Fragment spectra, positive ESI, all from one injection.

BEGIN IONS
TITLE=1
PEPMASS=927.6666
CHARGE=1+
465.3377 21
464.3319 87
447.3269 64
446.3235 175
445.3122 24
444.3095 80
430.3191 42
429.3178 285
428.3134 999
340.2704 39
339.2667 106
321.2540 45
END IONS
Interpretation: Composition C54H91N2O10+; not identified further. (p = 0.99). Retention time: 332 s.
Structure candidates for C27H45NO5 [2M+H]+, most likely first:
- COC(=O)CNC(=O)CCC(C)C1CCC2C3C(O)CC4CC(O)CCC4(C)C3CCC12C 13%
- Sarcoursodeoxycholic acid, CC(CCC(=O)N(C)CC(=O)O)C1CCC2C3C(O)CC4CC(O)CCC4(C)C3CCC12C 10%
- Ala-HDCA, CC(NC(=O)CCC(C)C1CCC2C3CC(O)C4CC(O)CCC4(C)C3CCC12C)C(=O)O (in silico) 7%
- Alanine conjugated chenodeoxycholic acid, CC(NC(=O)CCC(C)C1CCC2C3C(O)CC4CC(O)CCC4(C)C3CCC12C)C(=O)O 5%
- none of these 65%
Assigned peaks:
- 446.3235 C27H44NO4+
- 444.3095 C27H42NO4+
- 428.3134 C27H42NO3+
- 339.2667 C24H35O+

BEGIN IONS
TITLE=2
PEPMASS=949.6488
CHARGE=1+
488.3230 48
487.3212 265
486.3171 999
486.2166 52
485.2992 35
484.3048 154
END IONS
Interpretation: Composition C54H90N2NaO10+; not identified further. (p = 1.00). Retention time: 334 s.

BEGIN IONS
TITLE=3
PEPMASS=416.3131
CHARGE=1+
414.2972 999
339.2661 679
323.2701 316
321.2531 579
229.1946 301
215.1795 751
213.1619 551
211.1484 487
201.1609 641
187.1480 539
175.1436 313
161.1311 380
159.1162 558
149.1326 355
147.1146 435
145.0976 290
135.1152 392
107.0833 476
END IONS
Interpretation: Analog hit: glycodeoxycholic acid | CC(CCC(=O)NCC(=O)O)C1CCC2C3CCC4CC(O)CCC4(C)C3CC(O)C12C | [M+H-H2O]+ | delta -15.9949 | -O. That gives C26H42NO3+. The scaffold is a hypothesis. Retention time: 305 s.
Assigned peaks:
- 339.2661 C24H35O+ (C2H7NO2 lost)
- 323.2701 C24H35+ (C2H7NO3 lost)
- 321.2531 C24H33+ (C2H9NO3 lost)
- 229.1946 C17H25+ (C9H17NO3 lost)
- 215.1795 C16H23+
- 213.1619 C16H21+
- 211.1484 C16H19+
- 201.1609 C15H21+
- 187.1480 C14H19+
- 161.1311 C12H17+
- 159.1162 C12H15+
- 149.1326 C11H17+
- 147.1146 C11H15+
- 135.1152 C10H15+
- 107.0833 C8H11+

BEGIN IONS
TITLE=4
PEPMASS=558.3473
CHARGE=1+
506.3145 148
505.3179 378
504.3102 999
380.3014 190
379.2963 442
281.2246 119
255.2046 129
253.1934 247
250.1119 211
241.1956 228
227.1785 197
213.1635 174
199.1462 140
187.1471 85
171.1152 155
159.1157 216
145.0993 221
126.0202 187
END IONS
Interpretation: Ion C29H52NO7S+, likely [M+H]+ of C29H51NO7S; structure open. (p = 0.90). Retention time: 297 s.
Structure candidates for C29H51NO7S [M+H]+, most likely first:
- CC(CCCC(C)C1CCC2C3C(O)CC4CC(O)CCC4(C)C3CC(O)C12C)C(=O)NCCS(=O)(=O)O 44%
- none of these 56%
Assigned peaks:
- 505.3179 C26H49O7S+ (C3H3N lost)
- 504.3102 C29H46NO4S+ (3 H2O lost)
- 379.2963 C27H39O+ (C2H13NO6S lost)
- 281.2246 C21H29+
- 253.1934 C19H25+
- 250.1119 C10H20NO4S+
- 227.1785 C17H23+
- 213.1635 C16H21+
- 199.1462 C15H19+
- 187.1471 C14H19+
- 171.1152 C13H15+
- 159.1157 C12H15+
- 145.0993 C11H13+
- 126.0202 C2H8NO3S+

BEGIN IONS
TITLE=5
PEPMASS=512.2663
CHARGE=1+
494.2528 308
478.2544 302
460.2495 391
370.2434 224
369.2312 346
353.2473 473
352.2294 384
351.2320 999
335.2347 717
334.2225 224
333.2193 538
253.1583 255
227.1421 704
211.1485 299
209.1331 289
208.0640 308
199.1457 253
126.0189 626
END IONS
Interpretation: Composition C26H42NO7S+; not identified further. (p = 0.93). Retention time: 237 s.
Assigned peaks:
- 494.2528 C26H40NO6S+ (H2O lost)
- 227.1421 C16H19O+
- 208.0640 C7H14NO4S+
- 199.1457 C15H19+
- 126.0189 C5H4NO3+

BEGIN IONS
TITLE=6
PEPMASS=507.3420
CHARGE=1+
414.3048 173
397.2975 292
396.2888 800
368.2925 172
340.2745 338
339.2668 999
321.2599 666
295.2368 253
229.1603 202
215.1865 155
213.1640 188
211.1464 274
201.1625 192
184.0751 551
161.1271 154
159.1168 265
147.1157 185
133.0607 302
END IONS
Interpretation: Level 3: C28H46N2O6 | [M+H]+ | CC(CCC(=O)NCC(=O)NCC(=O)O)C1CCC2C3CCC4CC(O)CCC4(C)C3CC(O)C12C or isomer. Retention time: 297 s.
Assigned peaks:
- 396.2888 C26H38NO2+ (C2H9NO4 lost)
- 368.2925 C25H38NO+ (C3H9NO5 lost)
- 339.2668 C24H35O+ (C4H12N2O5 lost)
- 321.2599 C17H37O5+ (C11H10N2O lost)
- 295.2368 C17H31N2O2+
- 213.1640 C16H21+
- 211.1464 C16H19+
- 201.1625 C15H21+
- 161.1271 C7H17N2O2+
- 159.1168 C12H15+
- 147.1157 C11H15+
- 133.0607 C4H9N2O3+

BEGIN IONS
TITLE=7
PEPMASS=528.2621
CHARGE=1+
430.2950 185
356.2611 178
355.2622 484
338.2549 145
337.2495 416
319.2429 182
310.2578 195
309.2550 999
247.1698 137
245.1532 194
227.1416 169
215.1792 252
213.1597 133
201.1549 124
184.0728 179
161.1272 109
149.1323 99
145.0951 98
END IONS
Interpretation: Ion C26H42NO8S+, likely [M+H]+ of C26H41NO8S; structure open. (p = 0.93). Retention time: 262 s.
Structure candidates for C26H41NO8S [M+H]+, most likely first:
- CC(CCC(=O)NCC(=O)O)C1CCC2C3CCC4CC(OS(=O)(=O)O)CCC4(C)C3CC(=O)C12C (in silico) 21%
- none of these 79%
Assigned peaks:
- 430.2950 C26H40NO4+ (H2O4S lost)
- 356.2611 C20H38NO2S+ (C6H4O6 lost)
- 337.2495 C24H33O+ (C2H9NO7S lost)
- 309.2550 C23H33+
- 227.1416 C16H19O+
- 184.0728 C12H10NO+
- 149.1323 C11H17+

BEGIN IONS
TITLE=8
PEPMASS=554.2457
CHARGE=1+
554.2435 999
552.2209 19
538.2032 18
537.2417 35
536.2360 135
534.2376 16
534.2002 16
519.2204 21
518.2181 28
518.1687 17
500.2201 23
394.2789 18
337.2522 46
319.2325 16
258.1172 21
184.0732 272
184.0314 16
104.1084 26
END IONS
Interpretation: Formula only (level 4): ion C28H34ClFN7O2+; adduct uncertain. Retention time: 260 s.
Assigned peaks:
- 554.2435 precursor
- 536.2360 C28H32ClFN7O+ (H2O lost)
- 534.2376 C28H33ClN7O2+ (HF lost)
- 519.2204 C28H32ClN6O2+ (H2FN lost)
- 518.2181 C28H30ClFN7+ (2 H2O lost)
- 500.2201 C26H32ClFN5O2+ (C2H2N2 lost)
- 258.1172 C12H18ClFN3+

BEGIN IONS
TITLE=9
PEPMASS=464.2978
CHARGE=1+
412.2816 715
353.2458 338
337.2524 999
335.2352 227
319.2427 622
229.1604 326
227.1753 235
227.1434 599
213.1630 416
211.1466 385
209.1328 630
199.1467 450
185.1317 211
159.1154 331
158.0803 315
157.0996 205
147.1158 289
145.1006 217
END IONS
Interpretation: Composition C26H42NO6+; not identified further. (p = 0.98). Retention time: 252 s.
Assigned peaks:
- 353.2458 C24H33O2+ (C2H9NO4 lost)
- 337.2524 C24H33O+ (C2H9NO5 lost)
- 335.2352 C24H31O+ (C2H11NO5 lost)
- 227.1434 C16H19O+
- 213.1630 C16H21+
- 211.1466 C16H19+
- 209.1328 C16H17+
- 199.1467 C15H19+
- 185.1317 C14H17+
- 159.1154 C12H15+
- 158.0803 C7H12NO3+
- 157.0996 C12H13+
- 147.1158 C11H15+
- 145.1006 C11H13+

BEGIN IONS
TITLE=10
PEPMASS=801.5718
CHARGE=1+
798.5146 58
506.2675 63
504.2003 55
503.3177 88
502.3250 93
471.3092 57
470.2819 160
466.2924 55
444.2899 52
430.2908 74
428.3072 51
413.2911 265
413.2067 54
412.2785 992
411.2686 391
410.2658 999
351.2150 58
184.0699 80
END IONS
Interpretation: Composition C48H78N2NaO6+; not identified further. Another ion of the same compound would help confirm this. (p = 0.96). Retention time: 296 s.
Assigned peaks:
- 470.2819 C26H41NNaO5+
- 444.2899 C30H38NO2+

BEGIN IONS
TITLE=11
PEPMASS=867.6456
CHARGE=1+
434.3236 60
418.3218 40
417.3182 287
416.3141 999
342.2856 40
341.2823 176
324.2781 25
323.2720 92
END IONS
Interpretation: Composition C52H87N2O8+; not identified further. Class: Steroids and steroid derivatives. (p = 0.98). Retention time: 345 s.
Assigned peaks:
- 434.3236 C26H44NO4+
- 416.3141 C26H42NO3+
- 341.2823 C24H37O+
- 323.2720 C24H35+

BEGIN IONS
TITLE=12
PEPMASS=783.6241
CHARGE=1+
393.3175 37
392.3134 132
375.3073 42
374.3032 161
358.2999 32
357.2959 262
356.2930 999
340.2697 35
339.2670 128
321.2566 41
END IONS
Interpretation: Composition C48H83N2O6+; not identified further. (p = 0.94). Retention time: 311 s.
Structure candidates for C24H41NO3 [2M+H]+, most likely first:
- CC(CCC(N)=O)C1CCC2C3C(O)CC4CC(O)CCC4(C)C3CCC12C 21%
- CC(CCC(N)=O)C1CCC2C3CC(O)C4CC(O)CCC4(C)C3CCC12C (in silico) 16%
- none of these 63%
Assigned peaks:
- 392.3134 C24H42NO3+
- 374.3032 C24H40NO2+
- 356.2930 C24H38NO+
- 339.2670 C24H35O+
- 321.2566 C24H33+

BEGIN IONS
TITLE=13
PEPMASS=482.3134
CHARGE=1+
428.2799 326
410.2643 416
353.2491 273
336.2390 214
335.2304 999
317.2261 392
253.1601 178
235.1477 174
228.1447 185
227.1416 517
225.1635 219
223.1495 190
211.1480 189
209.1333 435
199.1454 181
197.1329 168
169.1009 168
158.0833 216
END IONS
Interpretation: Ion C26H44NO7+, likely [M+H]+ of C26H43NO7; structure open. (p = 0.95). Retention time: 226 s.
Structure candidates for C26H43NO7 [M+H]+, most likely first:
- CC(CCC(=O)NCC(=O)O)C1CCC2C3C(O)CC4C(O)C(O)CCC4(C)C3CC(O)C12C 6%
- CC(CCC(=O)NCC(=O)O)C1CCC2C3C(O)C(O)C4CC(O)CCC4(C)C3CC(O)C12C (in silico) 5%
- CC(CCC(=O)NCC(=O)O)C1CCC2C3C(O)CC4CC(O)CC(O)C4(C)C3CC(O)C12C (in silico) 3%
- none of these 86%
Assigned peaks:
- 428.2799 C26H38NO4+ (3 H2O lost)
- 410.2643 C26H36NO3+ (H8O4 lost)
- 336.2390 C16H34NO6+ (C10H10O lost)
- 317.2261 C24H29+ (C2H15NO7 lost)
- 235.1477 C18H19+
- 227.1416 C16H19O+
- 225.1635 C17H21+
- 211.1480 C16H19+
- 209.1333 C16H17+
- 199.1454 C15H19+
- 197.1329 C15H17+
- 169.1009 C13H13+

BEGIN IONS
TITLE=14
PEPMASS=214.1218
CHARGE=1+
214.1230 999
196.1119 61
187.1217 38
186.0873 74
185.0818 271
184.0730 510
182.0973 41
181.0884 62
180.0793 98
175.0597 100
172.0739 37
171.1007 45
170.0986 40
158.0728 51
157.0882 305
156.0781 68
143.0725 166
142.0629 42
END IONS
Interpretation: Best formula C14H15NO as [M+H]+; not identified further. Retention time: 220 s.
Assigned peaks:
- 214.1230 precursor
- 196.1119 C14H14N+ (H2O lost)
- 184.0730 C12H10NO+ (C2H6 lost)
- 180.0793 C13H10N+ (CH6O lost)
- 172.0739 C11H10NO+ (C3H6 lost)
- 156.0781 C11H10N+ (C3H6O lost)
- 142.0629 C10H8N+ (C4H8O lost)

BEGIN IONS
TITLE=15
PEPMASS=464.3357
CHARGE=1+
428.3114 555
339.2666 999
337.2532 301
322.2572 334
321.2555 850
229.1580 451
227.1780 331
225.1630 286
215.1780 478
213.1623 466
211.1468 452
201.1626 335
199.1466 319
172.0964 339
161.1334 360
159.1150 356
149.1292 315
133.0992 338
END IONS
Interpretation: Ala-DCA, CC(NC(=O)CCC(C)C1CCC2C3CCC4CC(O)CCC4(C)C3CC(O)C12C)C(=O)O or a close isomer (C27H45NO5, [M+H]+). (p = 0.95). Retention time: 333 s.
Structure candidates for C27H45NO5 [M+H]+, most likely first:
- Ala-DCA, CC(NC(=O)CCC(C)C1CCC2C3CCC4CC(O)CCC4(C)C3CC(O)C12C)C(=O)O 17%
- CC(CCC(=O)N(C)CC(=O)O)C1CCC2C3C(O)CC4CCCCC4(C)C3CC(O)C12C 4%
- CC(CCC(=O)N(C)CC(=O)O)C1CCC2C3CCC4CC(O)CCC4(C)C3CC(O)C12C 3%
- none of these 76%
Assigned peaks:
- 428.3114 C27H42NO3+ (2 H2O lost)
- 339.2666 C24H35O+ (C3H11NO4 lost)
- 337.2532 C24H33O+ (C3H13NO4 lost)
- 321.2555 C24H33+ (C3H13NO5 lost)
- 229.1580 C16H21O+
- 227.1780 C17H23+
- 225.1630 C17H21+
- 215.1780 C16H23+
- 213.1623 C16H21+
- 211.1468 C16H19+
- 201.1626 C15H21+
- 199.1466 C15H19+
- 172.0964 C8H14NO3+
- 159.1150 C12H15+
- 133.0992 C10H13+

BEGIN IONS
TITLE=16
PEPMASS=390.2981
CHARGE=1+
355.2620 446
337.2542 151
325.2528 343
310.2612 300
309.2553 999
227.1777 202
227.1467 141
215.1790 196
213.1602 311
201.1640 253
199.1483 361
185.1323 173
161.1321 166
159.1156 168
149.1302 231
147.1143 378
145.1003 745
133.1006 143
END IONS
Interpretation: Composition C24H40NO3+; not identified further. (p = 0.98). Retention time: 295 s.
Structure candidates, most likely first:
- CC(CCC(=O)O)C1CCC2C3=CCC4CCCCC4(C)C3CC(=O)C21C as [M+NH4]+ (in silico) 7%
- CC(CCC(=O)O)C1CCC2C3CCC4CC(N)CCC4(C)C3CC(=O)C12C as [M+H]+ (in silico) 3%
- none of these 90%
Assigned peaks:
- 355.2620 C24H35O2+ (H2O + NH3 lost)
- 325.2528 C23H33O+ (CH7NO2 lost)
- 309.2553 C23H33+ (CH7NO3 lost)
- 227.1777 C17H23+ (C7H17NO3 lost)
- 215.1790 C16H23+ (C8H17NO3 lost)
- 213.1602 C16H21+ (C8H19NO3 lost)
- 201.1640 C15H21+ (C9H19NO3 lost)
- 199.1483 C15H19+ (C9H21NO3 lost)
- 185.1323 C14H17+
- 161.1321 C12H17+
- 159.1156 C12H15+
- 149.1302 C11H17+
- 147.1143 C11H15+
- 145.1003 C11H13+
- 133.1006 C10H13+

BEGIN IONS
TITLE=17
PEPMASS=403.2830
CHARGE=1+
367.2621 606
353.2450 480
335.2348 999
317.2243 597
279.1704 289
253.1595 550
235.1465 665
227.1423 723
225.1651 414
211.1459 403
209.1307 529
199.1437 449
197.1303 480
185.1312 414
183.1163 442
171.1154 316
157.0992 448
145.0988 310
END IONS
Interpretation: Composition C25H39O4+; not identified further. Class: Steroids and steroid derivatives. (p = 0.99). Retention time: 320 s.
Structure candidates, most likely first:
- COC(=O)CCC(C)C1CCC2C3C(=O)CC4CC(O)CCC4(C)C3CC(O)C12C as [M+H-H2O]+ 38%
- COC(=O)CCC(C)C1CC(O)C2C3C(O)CC4CC(O)CCC4(C)C3CC(O)C12C as [M+H-2H2O]+ 10%
- none of these 52%
Assigned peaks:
- 367.2621 C25H35O2+ (2 H2O lost)
- 353.2450 C24H33O2+ (CH6O2 lost)
- 335.2348 C24H31O+ (CH8O3 lost)
- 317.2243 C24H29+ (CH10O4 lost)
- 227.1423 C16H19O+ (C9H20O3 lost)
- 211.1459 C16H19+ (C9H20O4 lost)
- 209.1307 C16H17+ (C9H22O4 lost)
- 197.1303 C15H17+
- 185.1312 C14H17+
- 183.1163 C14H15+
- 171.1154 C13H15+
- 157.0992 C12H13+
- 145.0988 C11H13+

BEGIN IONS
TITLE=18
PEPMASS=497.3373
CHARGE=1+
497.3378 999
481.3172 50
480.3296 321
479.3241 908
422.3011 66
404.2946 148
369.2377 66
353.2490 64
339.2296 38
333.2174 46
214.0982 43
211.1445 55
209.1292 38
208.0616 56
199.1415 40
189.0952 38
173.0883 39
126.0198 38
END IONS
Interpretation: Tentative composition C30H45N2O4+. (p = 0.54). Retention time: 246 s.
Assigned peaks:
- 497.3378 precursor
- 479.3241 C30H43N2O3+ (H2O lost)
- 422.3011 C28H40NO2+ (C2H5NO2 lost)
- 404.2946 C28H38NO+ (C2H7NO3 lost)
- 369.2377 C24H33O3+ (C6H12N2O lost)
- 353.2490 C24H33O2+ (C6H12N2O2 lost)
- 339.2296 C23H31O2+ (C7H14N2O2 lost)
- 211.1445 C11H19N2O2+
- 199.1415 C10H19N2O2+

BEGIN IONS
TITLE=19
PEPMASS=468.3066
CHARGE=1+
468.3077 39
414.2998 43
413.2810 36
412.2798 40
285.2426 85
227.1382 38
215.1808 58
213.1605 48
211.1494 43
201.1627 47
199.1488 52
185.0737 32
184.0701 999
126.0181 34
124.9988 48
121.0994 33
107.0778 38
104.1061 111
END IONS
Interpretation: lysophosphatidylcholine; LPC 14:0; C22H46NO7P; [M+H]+. Retention time: 326 s.
Assigned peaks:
- 468.3077 precursor
- 414.2998 C19H45NO6P+ (C3H2O lost)
- 285.2426 C17H33O3+ (C5H14NO4P lost)
- 213.1605 C16H21+
- 201.1627 C15H21+
- 199.1488 C15H19+
- 124.9988 C2H6O4P+
- 104.1061 C5H14NO+

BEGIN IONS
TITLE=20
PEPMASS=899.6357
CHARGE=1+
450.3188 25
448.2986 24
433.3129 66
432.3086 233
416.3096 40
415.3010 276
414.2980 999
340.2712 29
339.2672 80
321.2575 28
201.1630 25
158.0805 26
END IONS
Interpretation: Composition C52H87N2O10+; not identified further. Class: Steroids and steroid derivatives. (p = 1.00). Retention time: 303 s.
Assigned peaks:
- 432.3086 C26H42NO4+
- 414.2980 C26H40NO3+
- 339.2672 C24H35O+

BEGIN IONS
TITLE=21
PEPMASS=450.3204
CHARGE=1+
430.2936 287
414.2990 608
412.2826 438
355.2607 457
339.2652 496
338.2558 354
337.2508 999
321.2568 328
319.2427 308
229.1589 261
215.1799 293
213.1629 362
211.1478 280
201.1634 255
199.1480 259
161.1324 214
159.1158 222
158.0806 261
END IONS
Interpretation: Composition C26H44NO5+; not identified further. Possibly formed in the source. (p = 1.00). Retention time: 305 s.
Assigned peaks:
- 414.2990 C26H40NO3+ (2 H2O lost)
- 355.2607 C24H35O2+ (C2H9NO3 lost)
- 339.2652 C24H35O+ (C2H9NO4 lost)
- 337.2508 C24H33O+ (C2H11NO4 lost)
- 321.2568 C24H33+ (C2H11NO5 lost)
- 229.1589 C16H21O+
- 215.1799 C16H23+
- 213.1629 C16H21+
- 211.1478 C16H19+
- 201.1634 C15H21+
- 199.1480 C15H19+
- 161.1324 C12H17+
- 159.1158 C12H15+
- 158.0806 C7H12NO3+

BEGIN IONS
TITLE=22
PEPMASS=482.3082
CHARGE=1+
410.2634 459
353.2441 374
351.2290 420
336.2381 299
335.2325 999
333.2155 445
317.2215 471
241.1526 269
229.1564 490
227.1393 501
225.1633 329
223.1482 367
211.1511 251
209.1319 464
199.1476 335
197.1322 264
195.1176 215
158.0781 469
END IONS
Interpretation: Ion C26H44NO7+, likely [M+H]+ of C26H43NO7; structure open. Class: Steroids and steroid derivatives. (p = 0.93). Retention time: 244 s.
Structure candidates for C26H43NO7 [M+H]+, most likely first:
- CC(CCC(=O)NCC(=O)O)C1CCC2C3C(O)CC4C(O)C(O)CCC4(C)C3CC(O)C12C 6%
- CC(CCC(=O)NCC(=O)O)C1CCC2C3C(O)C(O)C4CC(O)CCC4(C)C3CC(O)C12C (in silico) 5%
- CC(CCC(=O)NCC(=O)O)C1CCC2C3C(O)CC4CC(O)CC(O)C4(C)C3CC(O)C12C (in silico) 3%
- none of these 86%
Assigned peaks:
- 353.2441 C24H33O2+ (C2H11NO5 lost)
- 351.2290 C24H31O2+ (C2H13NO5 lost)
- 335.2325 C24H31O+ (C2H13NO6 lost)
- 317.2215 C24H29+ (C2H15NO7 lost)
- 229.1564 C16H21O+
- 227.1393 C16H19O+
- 225.1633 C17H21+
- 223.1482 C17H19+
- 209.1319 C16H17+
- 199.1476 C15H19+
- 197.1322 C15H17+
- 195.1176 C15H15+

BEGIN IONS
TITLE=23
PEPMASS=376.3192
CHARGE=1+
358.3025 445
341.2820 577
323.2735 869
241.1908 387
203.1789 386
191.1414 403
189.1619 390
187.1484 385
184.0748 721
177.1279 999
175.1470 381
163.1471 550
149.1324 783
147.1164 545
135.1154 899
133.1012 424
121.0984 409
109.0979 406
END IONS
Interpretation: C24H42NO2+ fits the precursor and fragments; [M+H]+ of C24H41NO2. Structure not assigned. Retention time: 355 s.
Assigned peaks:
- 341.2820 C24H37O+ (H2O + NH3 lost)
- 323.2735 C24H35+ (2 H2O + NH3 lost)
- 203.1789 C15H23+ (C9H19NO2 lost)
- 191.1414 C13H19O+ (C11H23NO lost)
- 189.1619 C14H21+ (C10H21NO2 lost)
- 187.1484 C14H19+ (C10H23NO2 lost)
- 177.1279 C12H17O+ (C12H25NO lost)
- 175.1470 C13H19+
- 163.1471 C12H19+
- 149.1324 C11H17+
- 147.1164 C11H15+
- 135.1154 C10H15+
- 133.1012 C10H13+

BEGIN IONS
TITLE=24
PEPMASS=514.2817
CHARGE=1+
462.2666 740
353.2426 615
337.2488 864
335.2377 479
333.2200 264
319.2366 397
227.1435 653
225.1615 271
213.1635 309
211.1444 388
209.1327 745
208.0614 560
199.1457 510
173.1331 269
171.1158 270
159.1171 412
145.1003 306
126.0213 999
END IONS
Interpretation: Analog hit: Taurocholic acid | CC(CCC(O)=NCCS(=O)(=O)O)C1CCC2C3C(O)CC4CC(O)CCC4(C)C3CC(O)C12C | [M+H-H2O]+ | delta +15.9949 | +O. That gives C26H44NO7S+. The scaffold is a hypothesis. Retention time: 235 s.
Assigned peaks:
- 353.2426 C24H33O2+ (C2H11NO5S lost)
- 337.2488 C24H33O+ (C2H11NO6S lost)
- 319.2366 C24H31+ (C2H13NO7S lost)
- 225.1615 C17H21+
- 213.1635 C16H21+
- 208.0614 C7H14NO4S+
- 199.1457 C15H19+
- 171.1158 C13H15+
- 159.1171 C12H15+
- 145.1003 C11H13+
- 126.0213 C2H8NO3S+

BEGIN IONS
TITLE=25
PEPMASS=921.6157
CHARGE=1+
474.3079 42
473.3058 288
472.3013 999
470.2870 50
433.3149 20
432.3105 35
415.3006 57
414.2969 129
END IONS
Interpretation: Composition C52H86N2NaO10+; not identified further. (p = 0.99). Retention time: 302 s.

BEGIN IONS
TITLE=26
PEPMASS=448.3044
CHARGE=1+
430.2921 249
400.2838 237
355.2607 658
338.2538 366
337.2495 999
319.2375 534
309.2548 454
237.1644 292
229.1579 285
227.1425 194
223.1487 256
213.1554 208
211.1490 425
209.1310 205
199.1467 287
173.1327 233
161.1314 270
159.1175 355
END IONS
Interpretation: Composition C26H42NO5+; not identified further. (p = 1.00). Retention time: 287 s.
Assigned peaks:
- 430.2921 C26H40NO4+ (H2O lost)
- 400.2838 C25H38NO3+ (CH4O2 lost)
- 355.2607 C24H35O2+ (C2H7NO3 lost)
- 337.2495 C24H33O+ (C2H9NO4 lost)
- 319.2375 C24H31+ (C2H11NO5 lost)
- 309.2548 C23H33+ (C3H9NO5 lost)
- 237.1644 C18H21+
- 229.1579 C16H21O+
- 227.1425 C16H19O+
- 223.1487 C17H19+
- 211.1490 C16H19+
- 209.1310 C16H17+
- 199.1467 C15H19+
- 173.1327 C13H17+
- 161.1314 C12H17+
- 159.1175 C12H15+

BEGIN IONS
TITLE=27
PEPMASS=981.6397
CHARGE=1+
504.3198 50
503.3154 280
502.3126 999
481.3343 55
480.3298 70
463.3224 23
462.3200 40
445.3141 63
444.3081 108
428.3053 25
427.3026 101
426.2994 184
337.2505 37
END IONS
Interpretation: Tentative composition C54H90N2NaO12+. (p = 0.82). Retention time: 292 s.

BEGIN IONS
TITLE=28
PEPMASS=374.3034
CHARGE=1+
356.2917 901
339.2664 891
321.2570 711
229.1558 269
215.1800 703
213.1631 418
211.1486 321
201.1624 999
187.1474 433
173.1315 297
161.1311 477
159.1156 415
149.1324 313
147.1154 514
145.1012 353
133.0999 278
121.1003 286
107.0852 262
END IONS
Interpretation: Level 3: related to the [M+H-H2O]+ ion of glycodeoxycholic acid, CC(CCC(=O)NCC(=O)O)C1CCC2C3CCC4CC(O)CCC4(C)C3CC(O)C12C, with -C2H2O2 (-58.0055 Da). That gives C24H40NO2+. The formula is firmer than the structure. Retention time: 289 s.
Assigned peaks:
- 356.2917 C24H38NO+ (H2O lost)
- 339.2664 C24H35O+ (H2O + NH3 lost)
- 321.2570 C24H33+ (2 H2O + NH3 lost)
- 229.1558 C16H21O+ (C8H19NO lost)
- 215.1800 C16H23+ (C8H17NO2 lost)
- 213.1631 C16H21+ (C8H19NO2 lost)
- 201.1624 C15H21+ (C9H19NO2 lost)
- 187.1474 C14H19+ (C10H21NO2 lost)
- 173.1315 C13H17+
- 161.1311 C12H17+
- 159.1156 C12H15+
- 149.1324 C11H17+
- 147.1154 C11H15+
- 145.1012 C11H13+
- 133.0999 C10H13+
- 121.1003 C9H13+
- 107.0852 C8H11+

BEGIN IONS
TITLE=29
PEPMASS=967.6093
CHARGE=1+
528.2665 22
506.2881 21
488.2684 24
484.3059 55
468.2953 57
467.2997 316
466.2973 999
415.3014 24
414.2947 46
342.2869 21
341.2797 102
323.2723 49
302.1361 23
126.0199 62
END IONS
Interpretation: Composition C52H91N2O10S2+; not identified further. Class: Steroids and steroid derivatives. (p = 0.95). Retention time: 320 s.
Assigned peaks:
- 126.0199 C2H8NO3S+

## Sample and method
Source given for the study: animalia
MS platform: maXis
Preparation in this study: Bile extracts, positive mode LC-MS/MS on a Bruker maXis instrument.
Material: bile
Method: positive mode LC-MS/MS, maXis
Title: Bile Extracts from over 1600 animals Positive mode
Keywords: Bile Acids, Animals, Bile Salts
